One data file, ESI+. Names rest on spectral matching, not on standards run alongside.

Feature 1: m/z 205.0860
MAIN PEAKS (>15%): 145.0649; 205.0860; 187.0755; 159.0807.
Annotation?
The ion is C12H13O3+. (p = 1.00). Eluted at 3.3 min.
Assigned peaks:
  145.0649 C10H9O+
  159.0807 C11H11O+
  187.0755 C12H11O2+
  205.0860 C12H13O3+ precursor

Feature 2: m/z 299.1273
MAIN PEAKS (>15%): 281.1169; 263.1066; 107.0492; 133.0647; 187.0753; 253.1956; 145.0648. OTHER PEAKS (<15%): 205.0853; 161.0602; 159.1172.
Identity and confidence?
Tentative: Enterolactone (C18H18O4, [M+H]+), O=C1OCC(Cc2cccc(O)c2)C1Cc1cccc(O)c1, or a close isomer. Belongs to Lignans, neolignans and related compounds > Furanoid lignans. Eluted at 3.3 min.
Assigned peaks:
  107.0492 C7H7O+
  133.0647 C9H9O+
  145.0648 C10H9O+
  161.0602 C10H9O2+
  187.0753 C12H11O2+
  205.0853 C12H13O3+
  263.1066 C18H15O2+
  281.1169 C18H17O3+

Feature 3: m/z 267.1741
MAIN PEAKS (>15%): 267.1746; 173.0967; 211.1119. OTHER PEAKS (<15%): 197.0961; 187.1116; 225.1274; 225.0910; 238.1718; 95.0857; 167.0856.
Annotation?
The ion is C19H23O+. (p = 0.98). Eluted at 3.3 min.
Assigned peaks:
  95.0857 C7H11+
  167.0856 C13H11+
  173.0967 C12H13O+
  187.1116 C13H15O+
  197.0961 C14H13O+
  211.1119 C15H15O+
  225.1274 C16H17O+
  238.1718 C18H22+•
  267.1746 C19H23O+ precursor

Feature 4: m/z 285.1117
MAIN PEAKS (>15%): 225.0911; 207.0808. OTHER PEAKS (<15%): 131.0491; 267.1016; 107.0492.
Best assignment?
Ion C17H17O4+, likely [M+H]+ of C17H16O4; structure open. (p = 0.93). Eluted at 3.3 min.
Assigned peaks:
  107.0492 C7H7O+
  131.0491 C9H7O+
  207.0808 C15H11O+
  225.0911 C15H13O2+
  267.1016 C17H15O3+

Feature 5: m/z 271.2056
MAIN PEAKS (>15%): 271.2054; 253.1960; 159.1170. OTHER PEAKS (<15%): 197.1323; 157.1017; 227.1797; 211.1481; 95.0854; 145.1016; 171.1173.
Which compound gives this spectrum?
The ion is C19H27O+. Likely class: Steroids and steroid derivatives. (p = 1.00). Eluted at 3.3 min.
Assigned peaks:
  95.0854 C7H11+
  145.1016 C11H13+
  157.1017 C12H13+
  159.1170 C12H15+
  171.1173 C13H15+
  197.1323 C15H17+
  211.1481 C16H19+
  227.1797 C17H23+
  253.1960 C19H25+
  271.2054 C19H27O+ precursor

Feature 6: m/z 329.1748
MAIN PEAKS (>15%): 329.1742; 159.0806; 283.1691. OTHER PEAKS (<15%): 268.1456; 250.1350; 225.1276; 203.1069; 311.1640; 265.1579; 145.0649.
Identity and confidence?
The ion is C20H25O4+. (p = 1.00). Eluted at 3.3 min.
Assigned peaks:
  145.0649 C10H9O+
  159.0806 C11H11O+
  203.1069 C13H15O2+
  225.1276 C16H17O+
  250.1350 C18H18O+•
  265.1579 C19H21O+
  268.1456 C18H20O2+•
  283.1691 C19H23O2+
  311.1640 C20H23O3+
  329.1742 C20H25O4+ precursor

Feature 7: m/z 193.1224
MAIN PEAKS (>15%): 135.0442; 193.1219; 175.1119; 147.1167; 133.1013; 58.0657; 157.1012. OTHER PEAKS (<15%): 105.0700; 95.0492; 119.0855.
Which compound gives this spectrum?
The ion is C12H17O2+. (p = 1.00). Eluted at 3.4 min.
Assigned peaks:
  95.0492 C6H7O+
  105.0700 C8H9+
  119.0855 C9H11+
  133.1013 C10H13+
  135.0442 C8H7O2+
  147.1167 C11H15+
  157.1012 C12H13+
  175.1119 C12H15O+
  193.1219 C12H17O2+ precursor

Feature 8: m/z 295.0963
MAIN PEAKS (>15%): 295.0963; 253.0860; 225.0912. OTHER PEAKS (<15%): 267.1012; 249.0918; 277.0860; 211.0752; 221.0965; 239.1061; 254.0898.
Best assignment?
The ion is C18H15O4+. (p = 1.00). Eluted at 3.4 min.
Assigned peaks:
  211.0752 C14H11O2+
  221.0965 C16H13O+
  225.0912 C15H13O2+
  239.1061 C16H15O2+
  249.0918 C17H13O2+
  253.0860 C16H13O3+
  267.1012 C17H15O3+
  277.0860 C18H13O3+
  295.0963 C18H15O4+ precursor

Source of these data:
Sample origin: Mus musculus
Mass spectrometer: Q Exactive
Run details: time: day 48; social defeat: SD; method: C18 reverse phase, positive mode, Q Exactive; material: feces; latitude and longitude as deposited: 40.10 N, 107.25 W; treatment: heat-killed Mycobacterium vaccae immunization (vs vehicle); setting: normal light:dark cycle; strain: C57BL/6N
Dataset: ONR Primary - Stool
Repository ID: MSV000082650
